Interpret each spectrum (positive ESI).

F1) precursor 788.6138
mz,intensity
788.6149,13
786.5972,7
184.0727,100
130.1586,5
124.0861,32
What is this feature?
C44H87NO8P+; most likely C44H86NO8P as [M+H]+. No structure assigned. (p = 0.93). Elutes at 1350 s.
Peak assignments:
- 130.1586 = C8H20N+
- 788.6149 = C44H87NO8P+ precursor

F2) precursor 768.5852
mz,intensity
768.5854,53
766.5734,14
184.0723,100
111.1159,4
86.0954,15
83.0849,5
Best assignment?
[M+H]+ of PC O-36:4, C44H82NO7P (rule-based lipid annotation). Sum composition; the individual chains are not resolved. Elutes at 951 s.
Peak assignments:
- 83.0849 = C6H11+
- 86.0954 = C5H12N+
- 768.5854 = C44H83NO7P+ precursor

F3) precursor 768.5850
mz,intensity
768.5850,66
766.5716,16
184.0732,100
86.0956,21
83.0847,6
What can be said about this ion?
Level 3: PC O-36:4 | C44H82NO7P | [M+H]+. Elutes at 950 s.
Peak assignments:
- 83.0847 = C6H11+
- 86.0956 = C5H12N+
- 768.5850 = C44H83NO7P+ precursor

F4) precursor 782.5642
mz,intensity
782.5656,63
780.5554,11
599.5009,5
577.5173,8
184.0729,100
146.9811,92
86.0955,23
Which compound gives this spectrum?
Ion formula C42H82NNaO8P+; adduct and structure open. Likely class: Glycerophospholipids. (p = 0.95). Elutes at 1185 s.
Peak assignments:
- 86.0955 = C5H12N+
- 146.9811 = C2H5NaO4P+
- 599.5009 = C39H67O4+
- 782.5656 = C42H82NNaO8P+ precursor

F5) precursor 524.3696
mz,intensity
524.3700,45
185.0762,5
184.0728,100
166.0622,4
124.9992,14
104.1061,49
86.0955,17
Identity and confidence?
Lipid: LPC 18:0 (C26H54NO7P, [M+H]+). Elutes at 795 s.
Peak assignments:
- 86.0955 = C5H12N+
- 104.1061 = C5H14NO+
- 124.9992 = C2H6O4P+
- 524.3700 = C26H55NO7P+ precursor

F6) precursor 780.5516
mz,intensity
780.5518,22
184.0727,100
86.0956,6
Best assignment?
Ion formula C44H79NO8P+; adduct and structure open. (p = 0.99). Elutes at 1215 s.
Peak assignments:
- 86.0956 = C5H12N+
- 780.5518 = C44H79NO8P+ precursor

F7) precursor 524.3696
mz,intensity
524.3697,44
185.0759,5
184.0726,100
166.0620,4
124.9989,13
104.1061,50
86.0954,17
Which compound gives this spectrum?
LPC 18:0, C26H54NO7P, [M+H]+; lysophosphatidylcholine by its class-specific fragments. The spectrum gives chain length, not branching or attachment site. Elutes at 796 s.
Peak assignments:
- 86.0954 = C5H12N+
- 104.1061 = C5H14NO+
- 124.9989 = C2H6O4P+
- 524.3697 = C26H55NO7P+ precursor

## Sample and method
Organism: Mus musculus
MS platform: impact II
Preparation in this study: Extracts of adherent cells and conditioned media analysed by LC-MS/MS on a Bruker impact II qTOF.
Strain: LA-4
Time: 3 h post exposure
Material: cells
Treatment: exposed to B. thailandensis
Dataset: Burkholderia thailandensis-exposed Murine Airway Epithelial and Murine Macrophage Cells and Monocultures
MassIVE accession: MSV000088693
